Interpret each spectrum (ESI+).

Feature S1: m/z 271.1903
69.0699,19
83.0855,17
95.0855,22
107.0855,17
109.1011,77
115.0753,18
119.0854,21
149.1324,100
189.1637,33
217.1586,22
Ion C15H27O4+, likely [M+H]+ of C15H26O4; structure open. Confidence 0.91. Elutes at 433 s.
Peak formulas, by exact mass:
- 69.0699 C5H9+
- 83.0855 C6H11+ (loss of C9H16O4)
- 95.0855 C7H11+ (loss of C8H16O4)
- 107.0855 C8H11+ (loss of C7H16O4)
- 109.1011 C8H13+ (loss of C7H14O4)
- 115.0753 C6H11O2+ (loss of C9H16O2)
- 119.0854 C9H11+ (loss of C6H16O4)
- 149.1324 C11H17+ (loss of C4H10O4)
- 189.1637 C14H21+ (loss of CH6O4)
- 217.1586 C15H21O+ (loss of 3 H2O)

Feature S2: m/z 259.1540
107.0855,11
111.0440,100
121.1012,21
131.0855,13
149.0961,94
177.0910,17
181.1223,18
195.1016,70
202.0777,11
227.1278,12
Ion C13H23O5+, likely [M+H]+ of C13H22O5; structure open. Confidence 1.00. Elutes at 434 s.
Chance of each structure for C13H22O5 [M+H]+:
- dimethyl 6-oxoundecanedioate, COC(=O)CCCCC(=O)CCCCC(=O)OC: 13%
- something else: 87%
Peak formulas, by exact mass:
- 107.0855 C8H11+ (loss of C5H12O5)
- 111.0440 C6H7O2+ (loss of C7H16O3)
- 131.0855 C10H11+ (loss of C3H12O5)
- 149.0961 C10H13O+ (loss of C3H10O4)
- 177.0910 C11H13O2+ (loss of C2H10O3)
- 181.1223 C11H17O2+ (loss of C2H6O3)
- 195.1016 C11H15O3+ (loss of C2H8O2)
- 227.1278 C12H19O4+ (loss of CH4O)

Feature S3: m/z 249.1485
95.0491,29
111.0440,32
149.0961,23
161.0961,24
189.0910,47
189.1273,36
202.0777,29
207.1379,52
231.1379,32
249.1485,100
The ion is C15H21O3+. Confidence 1.00. Elutes at 434 s.
Peak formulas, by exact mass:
- 95.0491 C6H7O+ (loss of C9H14O2)
- 111.0440 C6H7O2+ (loss of C9H14O)
- 149.0961 C10H13O+ (loss of C5H8O2)
- 161.0961 C11H13O+ (loss of C4H8O2)
- 189.0910 C12H13O2+ (loss of C3H8O)
- 189.1273 C13H17O+ (loss of C2H4O2)
- 207.1379 C13H19O2+ (loss of C2H2O)
- 231.1379 C15H19O2+ (loss of H2O)
- 249.1485 precursor

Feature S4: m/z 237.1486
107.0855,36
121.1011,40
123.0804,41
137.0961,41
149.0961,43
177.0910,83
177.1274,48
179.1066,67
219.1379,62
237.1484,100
Ion C14H21O3+, likely [M+H]+ of C14H20O3; structure open. Confidence 0.84. Elutes at 437 s.
Peak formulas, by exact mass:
- 107.0855 C8H11+ (loss of C6H10O3)
- 137.0961 C9H13O+ (loss of C5H8O2)
- 149.0961 C10H13O+ (loss of C4H8O2)
- 177.0910 C11H13O2+ (loss of C3H8O)
- 177.1274 C12H17O+ (loss of C2H4O2)
- 179.1066 C11H15O2+ (loss of C3H6O)
- 219.1379 C14H19O2+ (loss of H2O)
- 237.1484 precursor

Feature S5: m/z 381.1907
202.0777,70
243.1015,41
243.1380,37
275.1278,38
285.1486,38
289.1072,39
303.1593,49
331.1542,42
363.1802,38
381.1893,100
Ion C20H29O7+, likely [M+H]+ of C20H28O7; structure open. Confidence 0.85. Elutes at 438 s.
Peak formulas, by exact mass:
- 243.1380 C16H19O2+ (loss of C4H10O5)
- 275.1278 C16H19O4+ (loss of C4H10O3)
- 285.1486 C18H21O3+ (loss of C2H8O4)
- 303.1593 C18H23O4+ (loss of C2H6O3)
- 331.1542 C19H23O5+ (loss of CH6O2)
- 363.1802 C20H27O6+ (loss of H2O)
- 381.1893 precursor

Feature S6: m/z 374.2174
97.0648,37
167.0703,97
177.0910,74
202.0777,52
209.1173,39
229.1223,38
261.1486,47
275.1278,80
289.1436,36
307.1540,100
Ion C18H32NO7+, likely [M+NH4]+ of C18H28O7; structure open. Confidence 0.95. Elutes at 439 s.
Peak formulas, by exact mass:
- 97.0648 C6H9O+
- 167.0703 C9H11O3+
- 177.0910 C11H13O2+ (loss of C7H19NO5)
- 209.1173 C12H17O3+ (loss of C6H15NO4)
- 229.1223 C15H17O2+ (loss of C3H15NO5)
- 261.1486 C16H21O3+ (loss of C2H11NO4)
- 275.1278 C16H19O4+ (loss of C2H13NO3)
- 289.1436 C17H21O4+ (loss of CH11NO3)
- 307.1540 C17H23O5+ (loss of CH9NO2)

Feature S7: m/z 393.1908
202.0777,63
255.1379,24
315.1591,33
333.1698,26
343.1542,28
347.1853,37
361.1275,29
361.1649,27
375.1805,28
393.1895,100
The ion is C21H29O7+. Confidence 0.99. Elutes at 441 s.
Peak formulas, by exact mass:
- 255.1379 C17H19O2+ (loss of C4H10O5)
- 315.1591 C19H23O4+ (loss of C2H6O3)
- 333.1698 C19H25O5+ (loss of C2H4O2)
- 343.1542 C20H23O5+ (loss of CH6O2)
- 347.1853 C20H27O5+ (loss of CH2O2)
- 361.1649 C20H25O6+ (loss of CH4O)
- 375.1805 C21H27O6+ (loss of H2O)
- 393.1895 precursor

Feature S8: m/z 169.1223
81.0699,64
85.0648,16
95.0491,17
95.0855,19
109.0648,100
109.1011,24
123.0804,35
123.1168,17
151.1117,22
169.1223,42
The ion is C10H17O2+. Confidence 1.00. Elutes at 443 s.
Peak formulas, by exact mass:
- 81.0699 C6H9+ (loss of C4H8O2)
- 85.0648 C5H9O+ (loss of C5H8O)
- 95.0491 C6H7O+ (loss of C4H10O)
- 95.0855 C7H11+ (loss of C3H6O2)
- 109.0648 C7H9O+ (loss of C3H8O)
- 109.1011 C8H13+ (loss of C2H4O2)
- 123.1168 C9H15+ (loss of CH2O2)
- 151.1117 C10H15O+ (loss of H2O)
- 169.1223 precursor

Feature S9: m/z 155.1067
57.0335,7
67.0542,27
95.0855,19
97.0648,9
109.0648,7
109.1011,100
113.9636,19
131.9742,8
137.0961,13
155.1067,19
Ion C9H15O2+, likely [M+H]+ of C9H14O2; structure open. Confidence 0.95. Elutes at 443 s.
Peak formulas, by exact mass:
- 57.0335 C3H5O+ (loss of C6H10O)
- 67.0542 C5H7+ (loss of C4H8O2)
- 95.0855 C7H11+ (loss of C2H4O2)
- 97.0648 C6H9O+ (loss of C3H6O)
- 109.0648 C7H9O+ (loss of C2H6O)
- 109.1011 C8H13+ (loss of CH2O2)
- 137.0961 C9H13O+ (loss of H2O)
- 155.1067 precursor

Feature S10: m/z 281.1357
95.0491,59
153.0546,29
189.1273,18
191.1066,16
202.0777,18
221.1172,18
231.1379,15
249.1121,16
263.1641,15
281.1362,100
The ion is C13H22NaO5+. Another ion of the same compound would help confirm this. Confidence 0.96. Elutes at 444 s.
Peak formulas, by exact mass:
- 95.0491 C6H7O+ (loss of C7H15NaO4)
- 153.0546 C8H9O3+ (loss of C5H13NaO2)
- 189.1273 C13H17O+ (loss of H5NaO4)
- 191.1066 C12H15O2+ (loss of CH7NaO3)
- 221.1172 C13H17O3+ (loss of H5NaO2)
- 281.1362 precursor

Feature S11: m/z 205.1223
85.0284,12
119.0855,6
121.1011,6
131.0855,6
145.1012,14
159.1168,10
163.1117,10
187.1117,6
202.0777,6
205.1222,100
The ion is C13H17O2+. Confidence 1.00. Elutes at 445 s.
Peak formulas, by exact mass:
- 85.0284 C4H5O2+ (loss of C9H12)
- 119.0855 C9H11+ (loss of C4H6O2)
- 131.0855 C10H11+ (loss of C3H6O2)
- 145.1012 C11H13+ (loss of C2H4O2)
- 159.1168 C12H15+ (loss of CH2O2)
- 163.1117 C11H15O+ (loss of C2H2O)
- 187.1117 C13H15O+ (loss of H2O)
- 205.1222 precursor

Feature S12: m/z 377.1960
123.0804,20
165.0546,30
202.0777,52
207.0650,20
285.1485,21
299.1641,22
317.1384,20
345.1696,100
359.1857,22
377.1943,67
Ion C21H29O6+, likely [M+H]+ of C21H28O6; structure open. Confidence 0.82. Elutes at 445 s.
Peak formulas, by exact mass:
- 165.0546 C9H9O3+
- 207.0650 C11H11O4+ (loss of C10H18O2)
- 285.1485 C18H21O3+ (loss of C3H8O3)
- 299.1641 C19H23O3+ (loss of C2H6O3)
- 317.1384 C18H21O5+ (loss of C3H8O)
- 345.1696 C20H25O5+ (loss of CH4O)
- 359.1857 C21H27O5+ (loss of H2O)
- 377.1943 precursor

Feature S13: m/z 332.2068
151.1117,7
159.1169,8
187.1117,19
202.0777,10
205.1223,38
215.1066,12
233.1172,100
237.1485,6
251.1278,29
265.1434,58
Ion C16H30NO6+, likely [M+NH4]+ of C16H26O6; structure open. Confidence 0.98. Elutes at 446 s.
Peak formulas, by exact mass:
- 151.1117 C10H15O+ (loss of C6H15NO5)
- 159.1169 C12H15+ (loss of C4H15NO6)
- 187.1117 C13H15O+ (loss of C3H15NO5)
- 205.1223 C13H17O2+ (loss of C3H13NO4)
- 215.1066 C14H15O2+ (loss of C2H15NO4)
- 233.1172 C14H17O3+ (loss of C2H13NO3)
- 237.1485 C14H21O3+ (loss of C2H9NO3)
- 251.1278 C14H19O4+ (loss of C2H11NO2)
- 265.1434 C15H21O4+ (loss of CH9NO2)

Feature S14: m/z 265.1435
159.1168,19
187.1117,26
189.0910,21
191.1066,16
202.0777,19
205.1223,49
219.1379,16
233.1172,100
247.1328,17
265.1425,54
The ion is C15H21O4+. Confidence 1.00. Elutes at 446 s.
Peak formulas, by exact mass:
- 159.1168 C12H15+ (loss of C3H6O4)
- 187.1117 C13H15O+ (loss of C2H6O3)
- 189.0910 C12H13O2+ (loss of C3H8O2)
- 191.1066 C12H15O2+ (loss of C3H6O2)
- 205.1223 C13H17O2+ (loss of C2H4O2)
- 219.1379 C14H19O2+ (loss of CH2O2)
- 233.1172 C14H17O3+ (loss of CH4O)
- 247.1328 C15H19O3+ (loss of H2O)
- 265.1425 precursor

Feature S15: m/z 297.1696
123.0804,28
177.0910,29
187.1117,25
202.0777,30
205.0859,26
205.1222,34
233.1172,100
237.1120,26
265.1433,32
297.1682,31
Ion C16H25O5+, likely [M+H]+ of C16H24O5; structure open. Confidence 0.82. Elutes at 446 s.
Peak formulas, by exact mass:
- 177.0910 C11H13O2+ (loss of C5H12O3)
- 187.1117 C13H15O+ (loss of C3H10O4)
- 205.1222 C13H17O2+ (loss of C3H8O3)
- 233.1172 C14H17O3+ (loss of C2H8O2)
- 237.1120 C13H17O4+ (loss of C3H8O)
- 265.1433 C15H21O4+ (loss of CH4O)
- 297.1682 precursor

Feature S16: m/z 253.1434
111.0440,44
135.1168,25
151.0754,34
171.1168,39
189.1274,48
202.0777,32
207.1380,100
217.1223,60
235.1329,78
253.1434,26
The ion is C14H21O4+. Confidence 1.00. Elutes at 447 s.
Peak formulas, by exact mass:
- 111.0440 C6H7O2+ (loss of C8H14O2)
- 135.1168 C10H15+ (loss of C4H6O4)
- 151.0754 C9H11O2+ (loss of C5H10O2)
- 171.1168 C13H15+ (loss of CH6O4)
- 189.1274 C13H17O+ (loss of CH2O2 + H2O)
- 207.1380 C13H19O2+ (loss of CH2O2)
- 217.1223 C14H17O2+ (loss of 2 H2O)
- 235.1329 C14H19O3+ (loss of H2O)
- 253.1434 precursor

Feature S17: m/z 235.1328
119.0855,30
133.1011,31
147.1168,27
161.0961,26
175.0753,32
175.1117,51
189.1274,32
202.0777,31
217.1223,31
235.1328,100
The ion is C14H19O3+. Confidence 1.00. Elutes at 449 s.
Peak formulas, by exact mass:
- 119.0855 C9H11+ (loss of C5H8O3)
- 133.1011 C10H13+ (loss of C4H6O3)
- 147.1168 C11H15+ (loss of C3H4O3)
- 161.0961 C11H13O+ (loss of C3H6O2)
- 175.0753 C11H11O2+ (loss of C3H8O)
- 175.1117 C12H15O+ (loss of C2H4O2)
- 189.1274 C13H17O+ (loss of CH2O2)
- 217.1223 C14H17O2+ (loss of H2O)
- 235.1328 precursor

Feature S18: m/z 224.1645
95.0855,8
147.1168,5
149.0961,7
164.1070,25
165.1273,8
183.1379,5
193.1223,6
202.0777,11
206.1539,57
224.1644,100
Ion C13H22NO2+, likely [M+H]+ of C13H21NO2; structure open. Confidence 0.75. Elutes at 450 s.
Peak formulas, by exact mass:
- 95.0855 C7H11+ (loss of C6H11NO2)
- 147.1168 C11H15+ (loss of C2H7NO2)
- 149.0961 C10H13O+ (loss of C3H9NO)
- 164.1070 C10H14NO+ (loss of C3H8O)
- 165.1273 C11H17O+ (loss of C2H5NO)
- 183.1379 C11H19O2+ (loss of C2H3N)
- 193.1223 C12H17O2+ (loss of CH5N)
- 206.1539 C13H20NO+ (loss of H2O)
- 224.1644 precursor

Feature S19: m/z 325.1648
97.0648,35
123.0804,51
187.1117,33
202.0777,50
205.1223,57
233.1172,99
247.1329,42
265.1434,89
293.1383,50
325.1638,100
Ion C17H25O6+, likely [M+H]+ of C17H24O6; structure open. Confidence 0.84. Elutes at 452 s.
Peak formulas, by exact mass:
- 97.0648 C6H9O+
- 187.1117 C13H15O+ (loss of C4H10O5)
- 205.1223 C13H17O2+ (loss of C4H8O4)
- 233.1172 C14H17O3+ (loss of C3H8O3)
- 247.1329 C15H19O3+ (loss of C2H6O3)
- 265.1434 C15H21O4+ (loss of C2H4O2)
- 293.1383 C16H21O5+ (loss of CH4O)
- 325.1638 precursor

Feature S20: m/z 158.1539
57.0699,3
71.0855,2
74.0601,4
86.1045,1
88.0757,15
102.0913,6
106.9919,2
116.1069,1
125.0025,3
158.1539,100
Ion C9H20NO+, likely [M+H]+ of C9H19NO; structure open. Confidence 0.98. Elutes at 452 s.
Chance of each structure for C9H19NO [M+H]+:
- Nonanamide, CCCCCCCCC(N)=O: 32%
- something else: 68%
Peak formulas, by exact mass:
- 57.0699 C4H9+ (loss of C5H11NO)
- 71.0855 C5H11+ (loss of C4H9NO)
- 74.0601 C3H8NO+ (loss of C6H12)
- 88.0757 C4H10NO+ (loss of C5H10)
- 102.0913 C5H12NO+ (loss of C4H8)
- 116.1069 C6H14NO+ (loss of C3H6)
- 158.1539 precursor

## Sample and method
Source given for the study: environmental samples
Study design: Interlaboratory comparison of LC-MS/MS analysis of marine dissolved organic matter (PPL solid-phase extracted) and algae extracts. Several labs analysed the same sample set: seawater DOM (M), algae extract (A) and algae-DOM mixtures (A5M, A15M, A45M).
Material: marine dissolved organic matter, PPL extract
Extract: PPL solid-phase extraction
Method: laboratory 19
Study: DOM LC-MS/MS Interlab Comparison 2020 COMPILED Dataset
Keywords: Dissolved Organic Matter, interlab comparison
